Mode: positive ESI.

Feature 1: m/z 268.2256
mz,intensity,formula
79.054,12,C6H7+
81.070,91,C6H9+
83.085,18,C6H11+
93.069,18,C7H9+
95.085,100,C7H11+
97.101,10,C7H13+
107.085,16,C8H11+
109.101,75,C8H13+
121.101,32,C9H13+
123.116,43,C9H15+
133.101,17,C10H13+
135.116,25,C10H15+
149.132,13,C11H17+
205.194,12,C15H25+ loss of CH5NO2
215.179,13,C16H23+ loss of 2 H2O + NH3
233.189,9,C16H25O+ loss of H2O + NH3
251.199,38,C16H27O2+ loss of NH3
268.226,20,precursor
Result: Ion formula C16H30NO2+; adduct and structure open. RT = 9.7 min

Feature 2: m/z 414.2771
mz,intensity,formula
100.112,34,C6H14N+
105.069,8,C8H9+
209.132,4,C16H17+
237.126,89,C17H17O+
315.172,100,C23H23O+ loss of C6H13N
414.277,15,precursor
Result: C29H36NO+; most likely C29H35NO as [M+H]+. No structure assigned. Class: Benzene and substituted derivatives. RT = 9.7 min

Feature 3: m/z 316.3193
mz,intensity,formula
85.101,5,C6H13+
88.075,14,
106.086,32,
203.179,2,
275.102,3,
316.319,100,precursor
Result: Ion formula C19H42NO2+; adduct and structure open. RT = 9.8 min

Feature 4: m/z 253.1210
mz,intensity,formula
105.033,6,C7H5O+
175.075,93,C11H11O2+ loss of C6H6
207.079,11,C15H11O+ loss of C2H6O
220.087,5,
235.111,100,C17H15O+ loss of H2O
253.121,69,precursor
Result: C17H17O2+; most likely C17H16O2 as [M+H]+. No structure assigned. RT = 9.8 min

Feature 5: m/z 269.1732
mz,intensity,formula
95.085,7,C7H11+
107.085,4,C8H11+
109.101,18,C8H13+
125.095,5,C8H13O+
135.080,12,C9H11O+
137.096,9,C9H13O+
139.075,12,C8H11O2+
149.132,12,C11H17+
151.148,12,C11H19+
167.142,9,C11H19O+
175.148,4,C13H19+ loss of C2H6O4
187.180,5,
191.142,7,C13H19O+ loss of C2H6O3
193.158,9,C13H21O+ loss of C2H4O3
195.137,100,C12H19O2+ loss of C3H6O2
237.148,5,C14H21O3+ loss of CH4O
251.199,6,
269.174,15,precursor
Result: C15H25O4+; most likely C15H24O4 as [M+H]+. No structure assigned. RT = 9.8 min

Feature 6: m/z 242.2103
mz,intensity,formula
81.070,60,C6H9+
83.085,50,C6H11+
95.085,100,C7H11+
97.101,71,C7H13+
107.085,21,C8H11+
109.101,75,C8H13+
111.116,20,C8H15+
119.085,20,C9H11+
121.101,18,C9H13+
123.116,42,C9H15+
125.096,22,C8H13O+
133.101,34,C10H13+
147.116,26,C11H15+ loss of C3H13NO2
165.163,16,C12H21+ loss of C2H7NO2
189.163,96,C14H21+ loss of 2 H2O + NH3
207.174,45,C14H23O+ loss of H2O + NH3
225.184,15,C14H25O2+ loss of NH3
242.211,29,precursor
Result: Ion formula C14H28NO2+; adduct and structure open. RT = 9.8 min

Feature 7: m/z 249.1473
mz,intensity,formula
85.064,82,C5H9O+
121.028,13,C7H5O2+
149.059,100,C9H9O2+
175.111,18,C12H15O+ loss of C3H6O2
189.126,7,C13H17O+ loss of C2H4O2
217.121,21,C14H17O2+ loss of CH4O
249.148,18,precursor
Result: Ion formula C15H21O3+; adduct and structure open. RT = 9.8 min

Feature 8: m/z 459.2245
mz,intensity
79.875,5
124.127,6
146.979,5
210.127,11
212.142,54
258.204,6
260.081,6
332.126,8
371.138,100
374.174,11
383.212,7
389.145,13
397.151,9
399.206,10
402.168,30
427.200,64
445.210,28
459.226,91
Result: Unknown. RT = 9.8 min

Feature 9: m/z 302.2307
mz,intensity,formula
81.070,35,C6H9+
83.049,4,C5H7O+
85.064,45,C5H9O+
88.076,10,
95.049,20,C6H7O+
95.085,35,C7H11+
113.059,100,C6H9O2+
131.070,85,C6H11O3+
134.096,12,
137.132,17,C10H17+
244.133,13,
253.180,7,C15H25O3+ loss of CH7NO
261.125,6,
267.195,6,C16H27O3+ loss of H2O + NH3
284.294,8,
285.205,17,C16H29O4+ loss of NH3
Result: Ion formula C16H32NO4+; adduct and structure open. RT = 9.8 min

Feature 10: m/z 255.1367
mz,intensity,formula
91.054,18,C7H7+
95.049,10,C6H7O+
105.033,100,C7H5O+
115.054,15,C9H7+
130.158,7,
131.085,9,C10H11+
149.095,7,C10H13O+
159.080,18,C11H11O+ loss of C6H8O
163.075,7,C10H11O2+ loss of C7H8
179.085,7,C14H11+ loss of C3H8O2
194.108,16,C15H14+•
199.074,12,C13H11O2+ loss of C4H8
199.122,6,
209.132,39,C16H17+ loss of CH2O2
222.103,33,C16H14O+•
227.142,21,C16H19O+ loss of CO
237.126,28,C17H17O+ loss of H2O
255.137,65,precursor
Result: Ion formula C17H19O2+; adduct and structure open. RT = 9.9 min

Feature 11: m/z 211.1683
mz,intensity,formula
85.028,27,C4H5O2+
95.085,6,C7H11+
97.064,100,C6H9O+
109.101,12,C8H13+
115.111,15,C7H15O+ loss of C6H8O
123.080,10,C8H11O+ loss of C5H12O
128.950,7,
137.096,15,C9H13O+ loss of C4H10O
141.090,9,C8H13O2+ loss of C5H10
146.961,6,
155.106,49,C9H15O2+ loss of C4H8
193.158,16,C13H21O+ loss of H2O
211.169,73,precursor
Result: Ion formula C13H23O2+; adduct and structure open. RT = 9.9 min

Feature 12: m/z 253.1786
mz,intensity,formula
95.049,4,C6H7O+
97.028,9,C5H5O2+
123.043,9,C7H7O2+
141.054,48,C7H9O3+
179.106,19,C11H15O2+ loss of C4H10O
197.116,100,C11H17O3+ loss of C4H8
253.179,17,precursor
Result: C15H25O3+; most likely C15H24O3 as [M+H]+. No structure assigned. RT = 9.9 min.
Possible structures for C15H24O3 [M+H]+ (probability): 5,7-ditert-butyl-8-oxabicyclo[3.2.1]octane-3,6-dione, CC(C)(C)C1C(=O)C2(C(C)(C)C)CC(=O)CC1O2: 9%; CC(C)(C)CC(=O)C=CC=CC(=O)OC(C)(C)C (in silico): 4%; none of these: 87%

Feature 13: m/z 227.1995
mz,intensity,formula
79.054,4,C6H7+
81.070,19,C6H9+
83.085,10,C6H11+
85.065,3,C5H9O+
93.069,10,C7H9+
95.085,39,C7H11+
97.101,6,C7H13+
99.080,2,C6H11O+
107.085,9,C8H11+
109.101,38,C8H13+
113.095,3,C7H13O+
121.101,11,C9H13+
123.116,5,C9H15+
127.111,2,C8H15O+
135.116,18,
149.132,9,C11H17+ loss of C3H10O2
191.178,8,C14H23+ loss of 2 H2O
227.200,100,precursor
Result: Ion formula C14H27O2+; adduct and structure open. RT = 9.9 min

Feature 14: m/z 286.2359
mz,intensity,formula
81.070,7,C6H9+
95.085,12,C7H11+
109.101,9,C8H13+
121.101,9,C9H13+
135.116,8,C10H15+
138.127,4,C9H16N+
152.143,5,C10H18N+
191.178,13,C14H23+ loss of C2H9NO3
208.205,15,C14H26N+ loss of C2H6O3
209.189,7,C14H25O+ loss of C2H7NO2
236.200,6,C15H26NO+ loss of CH6O2
254.210,100,C15H28NO2+ loss of CH4O
Result: C16H32NO3+; most likely C16H31NO3 as [M+H]+. No structure assigned. RT = 10.0 min

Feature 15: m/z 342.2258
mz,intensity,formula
107.085,9,C8H11+
149.096,31,C10H13O+
165.090,7,C10H13O2+
174.054,29,C10H8NO2+
175.058,33,
191.106,16,
201.163,17,C15H21+
215.143,8,C15H19O+
219.101,8,
229.158,44,C16H21O+
233.116,6,
247.168,30,C16H23O2+ loss of C2H9NO3
257.152,22,C17H21O2+ loss of CH11NO3
275.163,83,C17H23O3+ loss of CH9NO2
279.194,100,C17H27O3+ loss of CH5NO2
293.173,49,C17H25O4+ loss of CH7NO
311.183,20,C17H27O5+ loss of CH5N
325.200,42,C18H29O5+ loss of NH3
Result: Ion formula C18H32NO5+; adduct and structure open. RT = 10.0 min

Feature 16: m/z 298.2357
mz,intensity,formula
81.070,48,C6H9+
93.069,38,C7H9+
95.085,60,C7H11+
109.101,25,C8H13+
121.101,59,C9H13+
133.100,30,C10H13+
135.116,31,C10H15+
137.132,24,C10H17+
147.116,28,C11H15+
203.178,87,C15H23+ loss of C2H9NO3
221.189,62,C15H25O+ loss of C2H7NO2
223.106,25,
238.216,48,C15H28NO+ loss of C2H4O2
249.183,100,C16H25O2+ loss of CH7NO
252.145,54,
266.210,67,C16H28NO2+ loss of CH4O
280.140,33,
280.235,55,
Result: Ion formula C17H32NO3+; adduct and structure open. RT = 10.0 min

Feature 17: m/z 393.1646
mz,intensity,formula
81.070,5,C6H9+
167.993,55,C7H6NS2+
208.169,4,C13H22NO+
348.143,9,C19H26NOS2+ loss of CH3NO
375.154,5,C20H27N2OS2+ loss of H2O
376.138,100,C20H26NO2S2+ loss of NH3
393.165,87,precursor
Result: C20H29N2O2S2+; most likely C20H28N2O2S2 as [M+H]+. No structure assigned. Class: Benzothiazoles. RT = 10.0 min

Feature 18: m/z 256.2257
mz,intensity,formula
81.070,71,C6H9+
83.085,58,C6H11+
95.085,100,C7H11+
97.101,72,C7H13+
107.085,20,C8H11+
109.101,49,C8H13+
111.116,32,C8H15+
119.085,18,C9H11+
121.101,50,C9H13+
123.116,29,C9H15+
133.100,22,C10H13+
137.131,17,C10H17+
139.111,27,C9H15O+
147.116,34,
151.111,17,
203.179,80,C15H23+ loss of 2 H2O + NH3
221.189,44,C15H25O+ loss of H2O + NH3
256.225,36,precursor
Result: Ion formula C15H30NO2+; adduct and structure open. RT = 10.1 min

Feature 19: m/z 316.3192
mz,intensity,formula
81.070,1,C6H9+
85.101,1,C6H13+
88.075,10,
91.054,1,
95.085,1,C7H11+
102.091,2,
106.086,11,
113.059,1,
249.184,2,
255.231,1,
267.194,4,
281.209,1,
298.308,5,C19H40NO+ loss of H2O
316.320,100,precursor
Result: Ion formula C19H42NO2+; adduct and structure open. Class: Fatty Acyls. RT = 10.2 min

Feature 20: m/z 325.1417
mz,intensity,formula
167.085,38,C13H11+
178.077,4,
179.085,6,C14H11+
195.080,41,C14H11O+
223.075,97,C15H11O2+
233.059,21,
251.069,100,C16H11O3+ loss of C4H10O
279.100,15,C18H15O3+ loss of C2H6O
Result: Ion formula C20H21O4+; adduct and structure open. RT = 10.2 min

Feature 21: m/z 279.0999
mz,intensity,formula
167.085,59,C13H11+
178.077,7,
179.085,9,C14H11+
195.079,54,C14H11O+ loss of C4H4O2
205.062,6,
223.074,100,C15H11O2+ loss of C3H4O
233.059,21,C16H9O2+ loss of C2H6O
251.069,63,C16H11O3+ loss of C2H4
Result: Ion formula C18H15O3+; adduct and structure open. RT = 10.2 min

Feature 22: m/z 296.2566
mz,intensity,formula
81.070,92,C6H9+
83.085,21,C6H11+
93.069,30,C7H9+
95.085,93,C7H11+
107.085,29,C8H11+
109.101,67,C8H13+
121.101,35,C9H13+
123.116,47,C9H15+
130.158,100,
133.101,20,C10H13+
135.116,34,C10H15+
149.132,23,C11H17+
163.147,25,C12H19+
243.209,31,C18H27+ loss of 2 H2O + NH3
255.242,52,
261.220,66,C18H29O+ loss of H2O + NH3
278.246,25,C18H32NO+ loss of H2O
279.230,27,C18H31O2+ loss of NH3
Result: Ion formula C18H34NO2+; adduct and structure open. RT = 10.2 min

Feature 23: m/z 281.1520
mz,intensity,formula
175.075,100,C11H11O2+
235.111,6,C17H15O+ loss of C2H6O
263.142,90,C19H19O+ loss of H2O
281.152,53,precursor
Result: C19H21O2+; most likely C19H20O2 as [M+H]+. No structure assigned. RT = 10.3 min

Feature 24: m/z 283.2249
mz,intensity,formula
81.070,26,C6H9+
83.085,10,C6H11+
91.054,19,C7H7+
92.057,7,
93.069,12,C7H9+
95.085,29,C7H11+
97.064,16,C6H9O+
107.085,14,C8H11+
109.101,18,C8H13+
121.101,30,C9H13+
123.116,7,C9H15+
133.100,13,C10H13+
135.116,20,C10H15+
147.116,19,C11H15+
229.194,17,C17H25+ loss of 3 H2O
247.205,19,C17H27O+ loss of 2 H2O
265.215,100,C17H29O2+ loss of H2O
283.225,12,precursor
Result: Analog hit: FA 18:2;O | [M+H]+ | delta -14.0157 | -CH2. (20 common, 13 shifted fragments) Likely C17H30O3, observed as [M+H]+. Suggests one CH2 fewer (demethylated form or lower homolog). The formula is firmer than the structure. RT = 10.3 min

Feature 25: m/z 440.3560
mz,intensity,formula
85.101,24,C6H13+
87.044,4,C4H7O2+
89.059,100,C4H9O2+
133.085,48,C6H13O3+
177.112,15,C8H17O4+
229.215,12,C14H29O2+
283.173,16,C12H27O7+
399.075,44,
423.328,17,
Result: C22H50NO7+; most likely C22H46O7 as [M+NH4]+. No structure assigned. Class: Organooxygen compounds. RT = 10.3 min.
Possible structures for C22H46O7 [M+NH4]+ (probability): CCCCCCCCCCOCCOCCOCCOCCOCCOCCO: 45%; CC(C)CCCCCCCOCCOCCOCCOCCOCCOCCO: 6%; none of these: 49%

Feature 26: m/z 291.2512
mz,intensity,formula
85.101,29,C6H13+
89.059,100,
91.054,6,C7H7+
107.070,8,C4H11O3+
133.085,20,
151.096,33,C6H15O4+
175.111,4,
Result: C16H35O4+; most likely C16H34O4 as [M+H]+. No structure assigned. Class: Organooxygen compounds. RT = 10.3 min.
Possible structures for C16H34O4 [M+H]+ (probability): 2-[2-(2-decoxyethoxy)ethoxy]ethanol, CCCCCCCCCCOCCOCCOCCO: 30%; 2-[2-[2-(8-methylnonoxy)ethoxy]ethoxy]ethanol, CC(C)CCCCCCCOCCOCCOCCO: 16%; 2-[2-[2-(7-methylnonoxy)ethoxy]ethoxy]ethanol, CCC(C)CCCCCCOCCOCCOCCO: 6%; 2-[2-[2-(3-methylnonoxy)ethoxy]ethoxy]ethanol, CCCCCCC(C)CCOCCOCCOCCO: 6%; none of these: 42%

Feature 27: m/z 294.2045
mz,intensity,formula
161.095,26,C11H13O+
165.054,13,C9H9O3+
173.132,11,C13H17+
175.111,4,C12H15O+
201.126,10,C14H17O+ loss of C3H11NO2
203.106,33,
221.116,100,C13H17O3+ loss of C4H11N
Result: Ion formula C17H28NO3+; adduct and structure open. RT = 10.4 min

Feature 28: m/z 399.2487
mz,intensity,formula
83.085,29,C6H11+
98.984,18,H4O4P+
101.096,36,C6H13O+ (*CCOCCCC)
124.999,8,C2H6O4P+
143.010,18,C2H8O5P+
199.072,100,C6H16O5P+
299.160,44,C12H28O6P+ (*OP(=O)(OCCOCCCC)OCCOCCCC)
399.245,7,precursor
Result: [M+H]+ of Tri(butoxyethyl)phosphate (C18H39O7P); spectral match. CCCCOCCOP(=O)(OCCOCCCC)OCCOCCCC. (Organic phosphoric acids and derivatives). RT = 10.4 min

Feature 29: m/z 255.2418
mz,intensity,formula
130.158,100,C8H20N+
156.138,11,C9H18NO+ loss of C6H13N
255.242,40,precursor
Result: C15H31N2O+; most likely C15H30N2O as [M+H]+. No structure assigned. Class: Organic carbonic acids and derivatives. RT = 10.5 min.
Possible structures for C15H30N2O [M+H]+ (probability): 1,1-dibutyl-3-cyclohexylurea, CCCCN(CCCC)C(=O)NC1CCCCC1: 25%; 3-cyclohexyl-1,1-bis(2-methylpropyl)urea, CC(C)CN(CC(C)C)C(=O)NC1CCCCC1: 17%; none of these: 58%

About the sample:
Source given for the study: environmental samples
Mass spectrometer: Q Exactive
Study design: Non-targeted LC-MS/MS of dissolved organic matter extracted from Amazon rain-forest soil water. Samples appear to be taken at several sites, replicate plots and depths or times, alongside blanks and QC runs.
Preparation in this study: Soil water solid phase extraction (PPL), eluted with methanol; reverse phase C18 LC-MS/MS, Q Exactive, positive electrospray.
Material: soil dissolved organic matter
Method: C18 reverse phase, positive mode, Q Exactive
Setting: Amazon rain-forest soil
Extract: solid phase extraction (PPL), methanol
Data set: Soil DOM
